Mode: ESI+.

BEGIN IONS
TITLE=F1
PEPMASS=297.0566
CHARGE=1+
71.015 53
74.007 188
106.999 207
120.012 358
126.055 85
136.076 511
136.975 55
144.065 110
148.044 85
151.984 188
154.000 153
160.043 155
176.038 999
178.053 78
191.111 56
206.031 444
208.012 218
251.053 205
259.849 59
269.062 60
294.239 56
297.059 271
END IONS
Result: Likely formula C9H16N2O5S2 ([M+H]+, ion C9H17N2O5S2+). Likely class: Carboxylic acids and derivatives. Retention time: 2.5 min. CE 30.
Annotated peaks: 74.007 C2H4NS+; 120.012 C3H6NO2S+ (C6H11NO3S lost); 126.055 C6H8NO2+ (C3H9NO3S2 lost); 136.076 C8H10NO+ (CH7NO4S2 lost); 144.065 C6H10NO3+ (C3H7NO2S2 lost); 151.984 C3H6NO2S2+ (C6H11NO3 lost); 154.000 C3H8NO2S2+ (C6H9NO3 lost); 160.043 C6H10NO2S+ (C3H7NO3S lost); 176.038 C6H10NO3S+ (C3H7NO2S lost); 178.053 C6H12NO3S+ (C3H5NO2S lost); 206.031 C7H12NO2S2+ (C2H5NO3 lost); 251.053 C8H15N2O3S2+ (CH2O2 lost); 297.059 C9H17N2O5S2+ precursor

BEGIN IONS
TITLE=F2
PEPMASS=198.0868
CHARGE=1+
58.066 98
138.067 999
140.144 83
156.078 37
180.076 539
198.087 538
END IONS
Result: Likely formula C8H11N3O3 ([M+H]+, ion C8H12N3O3+). Retention time: 2.6 min. CE 30.
Structure candidates for C8H11N3O3 [M+H]+, most likely first: 3-(2-acetamido-1H-imidazol-5-yl)propanoic acid, CC(=O)Nc1ncc(CCC(=O)O)[nH]1: 0.49; other: 0.51
Annotated peaks: 58.066 C3H8N+ (C5H4N2O3 lost); 138.067 C6H8N3O+ (C2H4O2 lost); 198.087 C8H12N3O3+ precursor

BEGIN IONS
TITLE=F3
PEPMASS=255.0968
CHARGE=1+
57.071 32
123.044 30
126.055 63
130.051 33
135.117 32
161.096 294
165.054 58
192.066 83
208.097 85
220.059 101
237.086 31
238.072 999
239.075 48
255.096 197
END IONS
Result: Composition C11H15N2O5+; not identified further. Retention time: 2.6 min. CE 30.
Annotated peaks: 126.055 C6H8NO2+ (C5H7NO3 lost); 165.054 C9H9O3+ (C2H6N2O2 lost); 192.066 C10H10NO3+ (CH5NO2 lost); 238.072 C11H12NO5+ (NH3 lost); 255.096 C11H15N2O5+ precursor

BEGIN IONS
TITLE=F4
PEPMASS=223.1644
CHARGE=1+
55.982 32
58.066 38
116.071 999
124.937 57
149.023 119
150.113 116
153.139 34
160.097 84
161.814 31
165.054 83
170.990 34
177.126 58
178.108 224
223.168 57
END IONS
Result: Likely formula C9H19NO4 ([M+NH4]+, ion C9H23N2O4+). Retention time: 2.7 min. CE 30.
Structure candidates for C9H19NO4 [M+NH4]+, most likely first: CCOCCOCCOC(=O)N(C)C (in silico): 0.14; other: 0.86
Annotated peaks: 116.071 C5H10NO2+ (C4H13NO2 lost); 150.113 C6H16NO3+ (C3H7NO lost); 160.097 C7H14NO3+ (C2H9NO lost); 178.108 C7H16NO4+ (C2H7N lost); 223.168 C9H23N2O4+ precursor

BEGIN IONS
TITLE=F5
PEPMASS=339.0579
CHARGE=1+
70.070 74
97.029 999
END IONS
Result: Likely formula C10H15N2O9P ([M+H]+, ion C10H16N2O9P+). Likely class: Pyrimidine nucleotides. Retention time: 2.7 min. CE 30.
Structure candidates for C10H15N2O9P [M+H]+, most likely first: COP(=O)(O)OCC1OC(n2ccc(=O)[nH]c2=O)C(O)C1O: 0.49; other: 0.51
Annotated peaks: 97.029 C5H5O2+

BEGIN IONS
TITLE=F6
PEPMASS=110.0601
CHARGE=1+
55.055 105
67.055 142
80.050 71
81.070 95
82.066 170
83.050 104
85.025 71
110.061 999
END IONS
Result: Composition C6H8NO+; not identified further. Retention time: 2.8 min. CE 30.
Annotated peaks: 55.055 C4H7+ (C2HNO lost); 67.055 C5H7+ (HNCO lost); 80.050 C5H6N+ (CH2O lost); 82.066 C5H8N+ (CO lost); 83.050 C5H7O+ (HCN lost); 110.061 C6H8NO+ precursor

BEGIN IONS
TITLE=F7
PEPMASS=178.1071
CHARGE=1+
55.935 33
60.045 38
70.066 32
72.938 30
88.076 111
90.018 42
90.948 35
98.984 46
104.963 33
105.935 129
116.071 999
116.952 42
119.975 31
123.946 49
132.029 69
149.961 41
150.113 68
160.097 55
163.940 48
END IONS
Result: Composition C7H16NO4+; not identified further. May be an in-source fragment. Retention time: 2.6 min. CE 30.
Annotated peaks: 88.076 C4H10NO+ (C3H6O3 lost); 90.018 C2H4NO3+ (C5H12O lost); 116.071 C5H10NO2+ (C2H6O2 lost); 150.113 C6H16NO3+ (CO lost); 160.097 C7H14NO3+ (H2O lost)

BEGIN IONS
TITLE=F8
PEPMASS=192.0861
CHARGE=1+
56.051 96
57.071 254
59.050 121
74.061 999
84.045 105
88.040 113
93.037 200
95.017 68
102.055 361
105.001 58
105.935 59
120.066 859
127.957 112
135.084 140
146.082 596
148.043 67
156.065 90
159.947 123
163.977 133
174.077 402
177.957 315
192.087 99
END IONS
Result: Likely formula C7H13NO5 ([M+H]+, ion C7H14NO5+). Likely class: Carboxylic acids and derivatives. Retention time: 2.6 min. CE 30.
Structure candidates for C7H13NO5 [M+H]+, most likely first: N-lactoylthreonine, CC(O)C(=O)NC(C(=O)O)C(C)O: 0.17; other: 0.83
Annotated peaks: 56.051 C3H6N+ (C4H8O5 lost); 57.071 C4H9+ (C3H5NO5 lost); 59.050 C3H7O+ (C4H7NO4 lost); 74.061 C3H8NO+ (C4H6O4 lost); 84.045 C4H6NO+ (C3H8O4 lost); 88.040 C3H6NO2+ (C4H8O3 lost); 102.055 C4H8NO2+ (C3H6O3 lost); 120.066 C4H10NO3+ (C3H4O2 lost); 146.082 C6H12NO3+ (CH2O2 lost); 174.077 C7H12NO4+ (H2O lost); 192.087 C7H14NO5+ precursor

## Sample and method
Source: Homo sapiens
Acquired on: Agilent 6545 QTOF
Genotype: KDM2B knockdown (shKDM2B)
Material: breast cancer cells
Extract: 80% methanol
Strain: MDA-MB-231
This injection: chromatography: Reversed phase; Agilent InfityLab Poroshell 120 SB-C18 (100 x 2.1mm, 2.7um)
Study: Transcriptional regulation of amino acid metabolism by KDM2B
